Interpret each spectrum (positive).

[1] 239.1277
intense (above 20% of base peak) | 105.034 [C7H5O+] / 163.076 [C10H11O2+] / 163.112 [C11H15O+] / 179.107 [C11H15O2+] / 239.127 [C13H19O4+ precursor]
moderate (5-20%) | 83.049 [C5H7O+] / 93.070 [C7H9+] / 107.086 [C8H11+] / 109.101 [C8H13+] / 119.086 [C9H11+] / 121.101 [C9H13+] / 123.080 [C8H11O+] / 133.101 [C10H13+] / 145.101 [C11H13+] / 151.112 [C10H15O+] / 161.096 [C11H13O+] / 181.086 [C10H13O3+] / 193.123 [C12H17O2+] / 197.118 [C11H17O3+] / 203.143 / 221.118 [C13H17O3+] / 221.154
C13H19O4+; most likely C13H18O4 as [M+H]+. No structure assigned. Likely class: Benzene and substituted derivatives. RT 454 s.

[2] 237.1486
intense (above 20% of base peak) | 107.086 [C8H11+] / 121.101 [C9H13+] / 135.080 [C9H11O+] / 159.117 [C12H15+] / 173.133 [C13H17+] / 177.127 [C12H17O+] / 191.143 [C13H19O+] / 219.138 [C14H19O2+] / 237.148 [C14H21O3+ precursor]
moderate (5-20%) | 93.070 [C7H9+] / 95.085 [C7H11+] / 109.101 [C8H13+] / 119.086 [C9H11+] / 131.086 [C10H11+] / 133.101 [C10H13+] / 135.117 [C10H15+] / 137.096 / 145.101 [C11H13+] / 149.097 [C10H13O+] / 149.133 [C11H17+] / 163.112 [C11H15O+] / 163.149 [C12H19+]
Level 3: related to the [M+H]+ ion of Terrecyclic Acid, C=C1C(=O)CC2C3CCC(C(=O)O)C12CC3(C)C, with -C (-12.0000 Da). Likely C14H20O3, observed as [M+H]+. The scaffold is a hypothesis. RT 448 s.

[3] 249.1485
intense (above 20% of base peak) | 137.060 [C8H9O2+] / 151.076 [C9H11O2+] / 189.091 [C12H13O2+] / 231.138 [C15H19O2+] / 249.149 [C15H21O3+ precursor]
moderate (5-20%) | 107.086 [C8H11+] / 111.044 [C6H7O2+] / 121.101 [C9H13+] / 123.044 [C7H7O2+]
faint (below 5%) | 95.049 [C6H7O+] / 119.086 [C9H11+] / 133.101 [C10H13+] / 143.085 [C11H11+] / 157.102 [C12H13+] / 161.096 [C11H13O+] / 175.075 [C11H11O2+] / 175.112 [C12H15O+] / 185.133 [C14H17+] / 189.127 [C13H17O+] / 203.144 / 205.124 / 216.114
Ion formula C15H21O3+; adduct and structure open. RT 464 s.

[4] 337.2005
intense (above 20% of base peak) | 151.076 [C9H11O2+] / 235.133 [C14H19O3+] / 337.200 [C19H29O5+ precursor]
moderate (5-20%) | 97.029 [C5H5O2+] / 189.127 [C13H17O+] / 207.138 [C13H19O2+] / 305.174
faint (below 5%) | 81.070 / 109.065 [C7H9O+] / 119.086 [C9H11+] / 123.080 [C8H11O+] / 129.055 [C6H9O3+] / 131.086 / 133.101 [C10H13+] / 161.096 [C11H13O+] / 171.117 [C13H15+] / 175.112 [C12H15O+] / 179.070 / 287.165 / 301.144 / 305.137 / 319.189
C19H29O5+; most likely C19H28O5 as [M+H]+. No structure assigned. RT 464 s.

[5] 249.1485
intense (above 20% of base peak) | 119.086 [C9H11+] / 147.081 [C10H11O+] / 231.138 [C15H19O2+] / 249.148 [C15H21O3+ precursor]
moderate (5-20%) | 83.049 [C5H7O+] / 93.070 [C7H9+] / 95.049 [C6H7O+] / 95.086 [C7H11+] / 105.070 [C8H9+] / 107.086 [C8H11+] / 109.065 [C7H9O+] / 121.101 [C9H13+] / 137.096 [C9H13O+] / 147.117 [C11H15+] / 161.096 [C11H13O+] / 161.132 [C12H17+] / 165.055 [C9H9O3+] / 175.075 [C11H11O2+] / 185.133 [C14H17+] / 189.127 [C13H17O+] / 203.143 [C14H19O+] / 213.128 [C15H17O+]
Ion formula C15H21O3+; adduct and structure open. RT 454 s.

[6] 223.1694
intense (above 20% of base peak) | 99.044 [C5H7O2+]
moderate (5-20%) | 95.049 [C6H7O+] / 107.086 [C8H11+] / 123.117 [C9H15+] / 145.101 [C11H13+] / 147.117 [C11H15+] / 163.148 [C12H19+] / 205.159 [C14H21O+] / 223.169 [C14H23O2+ precursor]
faint (below 5%) | 81.070 [C6H9+] / 93.070 / 95.086 / 105.070 / 109.065 / 109.101 / 119.086 / 121.101 [C9H13+] / 135.117 / 149.096 / 161.133 / 163.112 / 187.148
Ion formula C14H23O2+; adduct and structure open. RT 465 s.

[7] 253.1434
intense (above 20% of base peak) | 99.044 [C5H7O2+] / 105.034 [C7H5O+] / 107.086 [C8H11+] / 123.081 [C8H11O+] / 131.070 [C6H11O3+] / 133.101 [C10H13+] / 135.080 [C9H11O+] / 147.117 [C11H15+] / 163.076 [C10H11O2+] / 175.112 [C12H15O+] / 177.091 [C11H13O2+] / 193.122 [C12H17O2+] / 195.102 [C11H15O3+] / 217.123 [C14H17O2+] / 235.133 [C14H19O3+] / 253.143 [C14H21O4+ precursor]
moderate (5-20%) | 95.086 [C7H11+] / 103.075 [C5H11O2+] / 119.086 [C9H11+] / 121.102 [C9H13+] / 159.081 [C11H11O+] / 189.127 [C13H17O+]
C14H21O4+; most likely C14H20O4 as [M+H]+. No structure assigned. RT 456 s.

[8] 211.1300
intense (above 20% of base peak) | 83.049 [C5H7O+] / 109.065 [C7H9O+] / 137.060 [C8H9O2+] / 155.070 [C8H11O3+]
moderate (5-20%) | 81.070 [C6H9+] / 133.101 [C10H13+] / 151.112 [C10H15O+] / 165.128 [C11H17O+] / 193.122 [C12H17O2+] / 211.133 [C12H19O3+ precursor]
faint (below 5%) | 85.065 / 86.096 / 93.070 [C7H9+] / 105.070 / 107.086 / 127.075 [C7H11O2+] / 135.117 / 147.117 / 175.149 / 179.107
Ion formula C12H19O3+; adduct and structure open. RT 459 s.

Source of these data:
Source: Pseudo-nitzschia delicatissima
Acquired on: Q-Exactive
Sample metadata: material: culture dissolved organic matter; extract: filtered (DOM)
Title: Pseudonitzschia Metabolomes
Keywords: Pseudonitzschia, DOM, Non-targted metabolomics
